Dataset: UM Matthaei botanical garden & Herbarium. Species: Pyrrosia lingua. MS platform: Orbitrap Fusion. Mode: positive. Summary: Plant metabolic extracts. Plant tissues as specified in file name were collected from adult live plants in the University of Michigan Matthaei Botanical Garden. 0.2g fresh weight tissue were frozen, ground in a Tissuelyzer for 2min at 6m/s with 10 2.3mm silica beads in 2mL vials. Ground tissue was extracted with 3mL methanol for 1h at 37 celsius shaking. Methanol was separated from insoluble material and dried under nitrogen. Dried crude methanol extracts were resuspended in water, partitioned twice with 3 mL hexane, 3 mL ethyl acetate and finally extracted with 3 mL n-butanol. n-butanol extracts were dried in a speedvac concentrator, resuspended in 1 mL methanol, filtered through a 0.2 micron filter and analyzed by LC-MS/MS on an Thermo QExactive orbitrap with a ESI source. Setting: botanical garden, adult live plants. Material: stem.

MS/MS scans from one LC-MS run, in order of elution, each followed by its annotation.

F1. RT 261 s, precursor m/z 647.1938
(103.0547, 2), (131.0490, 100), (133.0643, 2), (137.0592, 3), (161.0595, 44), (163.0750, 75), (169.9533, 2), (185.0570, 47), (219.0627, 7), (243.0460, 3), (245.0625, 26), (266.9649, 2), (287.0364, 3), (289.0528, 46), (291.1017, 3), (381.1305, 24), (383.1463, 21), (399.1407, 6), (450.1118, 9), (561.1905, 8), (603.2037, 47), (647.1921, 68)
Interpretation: Likely formula C29H36O15 ([M+Na]+, ion C29H36NaO15+).
Fragment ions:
  647.1921 precursor
  603.2037 C28H36NaO13+
  399.1407 C20H24NaO7+
  383.1463 C20H24NaO6+
  381.1305 C20H22NaO6+
  289.0528 C9H14NaO9+
  245.0625 C8H14NaO7+
  219.0627 C10H12NaO4+
  185.0570 C10H10NaO2+
  163.0750 C10H11O2+
  161.0595 C10H9O2+
  131.0490 C9H7O+

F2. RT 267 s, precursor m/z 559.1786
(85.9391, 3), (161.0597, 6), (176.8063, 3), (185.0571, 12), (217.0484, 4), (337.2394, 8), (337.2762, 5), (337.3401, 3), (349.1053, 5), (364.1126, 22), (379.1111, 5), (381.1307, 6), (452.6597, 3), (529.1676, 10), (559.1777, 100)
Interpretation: Likely formula C26H32O12 ([M+Na]+, ion C26H32NaO12+).
Chance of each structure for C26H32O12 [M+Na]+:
  COc1cc(C(=O)C(CO)Oc2ccc(C=CCOC3OC(CO)C(O)C(O)C3O)cc2OC)ccc1O (in silico), p=0.17
  not listed, p=0.83
Fragment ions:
  559.1777 precursor
  529.1676 C25H30NaO11+
  381.1307 C20H22NaO6+
  364.1126 C16H21NaO8+•
  349.1053 C19H18NaO5+
  217.0484 C10H10NaO4+
  185.0571 C10H10NaO2+
  161.0597 C10H9O2+

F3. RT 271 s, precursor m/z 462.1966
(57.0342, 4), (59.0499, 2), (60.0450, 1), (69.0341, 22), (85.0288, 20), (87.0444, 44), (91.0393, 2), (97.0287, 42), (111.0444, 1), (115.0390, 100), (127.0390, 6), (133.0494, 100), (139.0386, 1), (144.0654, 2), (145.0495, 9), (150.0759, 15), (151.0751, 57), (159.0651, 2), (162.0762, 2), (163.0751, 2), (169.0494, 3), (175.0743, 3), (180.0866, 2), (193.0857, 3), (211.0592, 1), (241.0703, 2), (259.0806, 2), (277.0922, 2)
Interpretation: Level 3: related to the [M+NH4]+ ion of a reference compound, CC(C)=CCc1cc(OC2OC(COC3OCC(O)(CO)C3O)C(O)C(O)C2O)ccc1O, with -C2H4 (-28.0313 Da). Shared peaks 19, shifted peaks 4. So [M+NH4]+ of C20H28O11. Treat the relationship as a lead only.
Fragment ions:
  277.0922 C11H17O8+
  259.0806 C11H15O7+
  241.0703 C11H13O6+
  193.0857 C11H13O3+
  180.0866 C6H14NO5+
  169.0494 C8H9O4+
  151.0751 C9H11O2+
  150.0759 C5H12NO4+
  145.0495 C6H9O4+
  133.0494 C5H9O4+
  127.0390 C6H7O3+
  115.0390 C5H7O3+
  97.0287 C5H5O2+
  87.0444 C4H7O2+
  85.0288 C4H5O2+
  69.0341 C4H5O+
  59.0499 C3H7O+
  57.0342 C3H5O+

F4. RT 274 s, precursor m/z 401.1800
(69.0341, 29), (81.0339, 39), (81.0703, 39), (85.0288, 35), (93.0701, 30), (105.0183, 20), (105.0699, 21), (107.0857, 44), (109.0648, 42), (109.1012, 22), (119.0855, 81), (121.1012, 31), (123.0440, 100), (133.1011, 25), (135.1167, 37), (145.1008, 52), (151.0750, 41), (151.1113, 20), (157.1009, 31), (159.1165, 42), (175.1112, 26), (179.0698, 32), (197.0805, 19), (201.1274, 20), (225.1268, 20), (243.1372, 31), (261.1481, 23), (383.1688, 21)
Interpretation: Likely formula C19H28O9 ([M+H]+, ion C19H29O9+).
Fragment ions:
  383.1688 C19H27O8+
  261.1481 C16H21O3+
  243.1372 C16H19O2+
  225.1268 C16H17O+
  201.1274 C14H17O+
  197.0805 C10H13O4+
  179.0698 C10H11O3+
  175.1112 C12H15O+
  159.1165 C12H15+
  157.1009 C12H13+
  151.1113 C10H15O+
  151.0750 C9H11O2+
  145.1008 C11H13+
  135.1167 C10H15+
  133.1011 C10H13+
  123.0440 C7H7O2+
  121.1012 C9H13+
  119.0855 C9H11+
  109.1012 C8H13+
  109.0648 C7H9O+
  107.0857 C8H11+
  105.0699 C8H9+
  105.0183 C3H5O4+
  93.0701 C7H9+
  85.0288 C4H5O2+
  81.0703 C6H9+
  81.0339 C5H5O+
  69.0341 C4H5O+

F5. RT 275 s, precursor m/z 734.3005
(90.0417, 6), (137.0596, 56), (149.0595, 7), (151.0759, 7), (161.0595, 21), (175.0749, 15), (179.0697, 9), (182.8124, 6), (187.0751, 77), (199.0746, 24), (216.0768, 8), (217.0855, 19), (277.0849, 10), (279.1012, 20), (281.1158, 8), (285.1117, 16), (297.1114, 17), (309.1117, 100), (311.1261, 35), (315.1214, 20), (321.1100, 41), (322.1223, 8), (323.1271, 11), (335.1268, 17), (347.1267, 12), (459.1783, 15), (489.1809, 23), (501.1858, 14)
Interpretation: Likely formula C36H44O15 ([M+NH4]+, ion C36H48NO15+).
Fragment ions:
  501.1858 C22H31NO12+•
  489.1809 C18H33O15+
  347.1267 C22H19O4+
  335.1268 C21H19O4+
  323.1271 C20H19O4+
  322.1223 C23H16NO+
  315.1214 C18H19O5+
  309.1117 C19H17O4+
  297.1114 C18H17O4+
  285.1117 C17H17O4+
  279.1012 C18H15O3+
  277.0849 C18H13O3+
  217.0855 C13H13O3+
  199.0746 C13H11O2+
  187.0751 C12H11O2+
  179.0697 C10H11O3+
  175.0749 C11H11O2+
  161.0595 C10H9O2+
  151.0759 C9H11O2+
  149.0595 C9H9O2+
  137.0596 C8H9O2+

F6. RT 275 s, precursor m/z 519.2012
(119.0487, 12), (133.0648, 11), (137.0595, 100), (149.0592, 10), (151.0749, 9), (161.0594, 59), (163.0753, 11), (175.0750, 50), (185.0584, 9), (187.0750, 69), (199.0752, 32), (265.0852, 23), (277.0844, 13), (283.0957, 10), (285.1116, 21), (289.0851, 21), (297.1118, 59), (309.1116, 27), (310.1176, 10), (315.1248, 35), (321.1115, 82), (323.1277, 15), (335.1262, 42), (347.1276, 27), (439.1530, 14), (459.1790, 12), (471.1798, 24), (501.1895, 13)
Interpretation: The ion is C30H31O8+.
Fragment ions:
  501.1895 C30H29O7+
  471.1798 C29H27O6+
  459.1790 C28H27O6+
  439.1530 C28H23O5+
  347.1276 C22H19O4+
  323.1277 C20H19O4+
  321.1115 C20H17O4+
  309.1116 C19H17O4+
  297.1118 C18H17O4+
  289.0851 C19H13O3+
  285.1116 C17H17O4+
  283.0957 C17H15O4+
  265.0852 C17H13O3+
  199.0752 C13H11O2+
  187.0750 C12H11O2+
  175.0750 C11H11O2+
  163.0753 C10H11O2+
  161.0594 C10H9O2+
  151.0749 C9H11O2+
  149.0592 C9H9O2+
  137.0595 C8H9O2+
  133.0648 C9H9O+
  119.0487 C8H7O+

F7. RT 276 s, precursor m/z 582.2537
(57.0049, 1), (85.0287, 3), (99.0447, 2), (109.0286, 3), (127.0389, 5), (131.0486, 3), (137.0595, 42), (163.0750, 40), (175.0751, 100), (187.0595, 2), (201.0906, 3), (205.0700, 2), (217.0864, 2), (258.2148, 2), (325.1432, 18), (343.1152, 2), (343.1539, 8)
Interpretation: Likely formula C28H36O12 ([M+NH4]+, ion C28H40NO12+).
Fragment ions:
  343.1539 C20H23O5+
  325.1432 C20H21O4+
  175.0751 C11H11O2+
  163.0750 C10H11O2+
  137.0595 C8H9O2+
  127.0389 C6H7O3+

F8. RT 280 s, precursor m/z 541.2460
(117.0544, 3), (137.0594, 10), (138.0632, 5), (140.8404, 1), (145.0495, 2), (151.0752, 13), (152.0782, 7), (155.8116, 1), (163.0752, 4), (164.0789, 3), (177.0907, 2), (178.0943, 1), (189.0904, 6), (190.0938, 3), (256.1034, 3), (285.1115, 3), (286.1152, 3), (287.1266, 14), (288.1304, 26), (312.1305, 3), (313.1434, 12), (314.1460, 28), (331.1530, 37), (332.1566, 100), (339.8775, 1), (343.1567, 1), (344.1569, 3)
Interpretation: Not annotated.

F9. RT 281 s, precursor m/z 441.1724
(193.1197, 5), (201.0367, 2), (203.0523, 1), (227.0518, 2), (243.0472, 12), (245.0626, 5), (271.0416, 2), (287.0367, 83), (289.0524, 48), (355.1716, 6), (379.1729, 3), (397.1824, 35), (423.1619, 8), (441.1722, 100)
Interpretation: Likely formula C19H30O10 ([M+Na]+, ion C19H30NaO10+).
Fragment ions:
  441.1722 precursor
  423.1619 C19H28NaO9+
  397.1824 C18H30NaO8+
  355.1716 C16H28NaO7+
  289.0524 C9H14NaO9+
  287.0367 C9H12NaO9+
  245.0626 C8H14NaO7+
  243.0472 C8H12NaO7+
  193.1197 C10H18NaO2+

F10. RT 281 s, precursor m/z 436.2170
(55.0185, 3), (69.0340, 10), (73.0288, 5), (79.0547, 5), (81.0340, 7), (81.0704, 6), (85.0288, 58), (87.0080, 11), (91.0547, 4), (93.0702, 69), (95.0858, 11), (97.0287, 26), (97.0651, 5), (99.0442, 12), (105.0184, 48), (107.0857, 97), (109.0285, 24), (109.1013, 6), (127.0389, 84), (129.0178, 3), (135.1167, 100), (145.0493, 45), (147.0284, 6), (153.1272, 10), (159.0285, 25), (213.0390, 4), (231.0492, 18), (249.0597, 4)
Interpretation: Likely formula C19H30O10 ([M+NH4]+, ion C19H34NO10+).
Chance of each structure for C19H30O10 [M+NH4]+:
  CC(C)C1=CC(OC2OC(COC(=O)CC(=O)O)C(O)C(O)C2O)C(C)(O)CC1, p=0.11
  CC(C)C1=C(OC2OC(COC(=O)CC(=O)O)C(O)C(O)C2O)CC(C)(O)CC1, p=0.04
  not listed, p=0.85
Fragment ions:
  249.0597 C9H13O8+
  231.0492 C9H11O7+
  159.0285 C6H7O5+
  153.1272 C10H17O+
  147.0284 C5H7O5+
  145.0493 C6H9O4+
  135.1167 C10H15+
  127.0389 C6H7O3+
  109.1013 C8H13+
  109.0285 C6H5O2+
  107.0857 C8H11+
  105.0184 C3H5O4+
  99.0442 C5H7O2+
  97.0651 C6H9O+
  97.0287 C5H5O2+
  95.0858 C7H11+
  93.0702 C7H9+
  87.0080 C3H3O3+
  85.0288 C4H5O2+
  81.0704 C6H9+
  81.0340 C5H5O+
  79.0547 C6H7+
  73.0288 C3H5O2+
  69.0340 C4H5O+

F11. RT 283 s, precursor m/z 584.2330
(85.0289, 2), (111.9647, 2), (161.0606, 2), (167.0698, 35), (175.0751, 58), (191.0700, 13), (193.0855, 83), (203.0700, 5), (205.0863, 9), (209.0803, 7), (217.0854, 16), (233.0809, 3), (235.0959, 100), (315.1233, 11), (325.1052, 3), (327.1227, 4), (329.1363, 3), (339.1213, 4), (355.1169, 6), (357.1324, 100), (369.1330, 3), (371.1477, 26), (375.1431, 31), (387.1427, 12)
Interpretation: Likely formula C27H34O13 ([M+NH4]+, ion C27H38NO13+).
Fragment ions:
  387.1427 C21H23O7+
  375.1431 C20H23O7+
  371.1477 C21H23O6+
  357.1324 C20H21O6+
  327.1227 C19H19O5+
  315.1233 C18H19O5+
  235.0959 C13H15O4+
  217.0854 C13H13O3+
  209.0803 C11H13O4+
  205.0863 C12H13O3+
  203.0700 C12H11O3+
  193.0855 C11H13O3+
  191.0700 C11H11O3+
  175.0751 C11H11O2+
  167.0698 C9H11O3+

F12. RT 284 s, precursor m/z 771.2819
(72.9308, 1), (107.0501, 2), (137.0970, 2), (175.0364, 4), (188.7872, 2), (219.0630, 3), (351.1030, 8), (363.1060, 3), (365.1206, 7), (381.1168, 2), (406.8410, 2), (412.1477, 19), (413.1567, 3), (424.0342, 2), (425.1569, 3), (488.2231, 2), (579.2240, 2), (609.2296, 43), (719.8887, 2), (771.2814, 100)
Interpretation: Likely formula C37H48O16 ([M+Na]+, ion C37H48NaO16+).
Chance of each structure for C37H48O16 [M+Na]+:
  COc1cc(C(O)C(CO)Oc2c(OC)cc(C3Oc4c(OC)cc(CCCO)cc4C3CO)cc2OC)ccc1OC1OC(CO)C(O)C(O)C1O (in silico), p=0.13
  COc1cc(CC2COC(c3cc(OC)c(OC(CO)C(O)c4ccc(OC5OC(CO)C(O)C(O)C5O)c(OC)c4)c(OC)c3)C2CO)ccc1O (in silico), p=0.07
  not listed, p=0.80
Fragment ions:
  771.2814 precursor
  609.2296 C31H38NaO11+
  425.1569 C22H26NaO7+
  413.1567 C21H26NaO7+
  365.1206 C16H22NaO8+
  351.1030 C24H15O3+
  219.0630 C10H12NaO4+
  175.0364 C8H8NaO3+
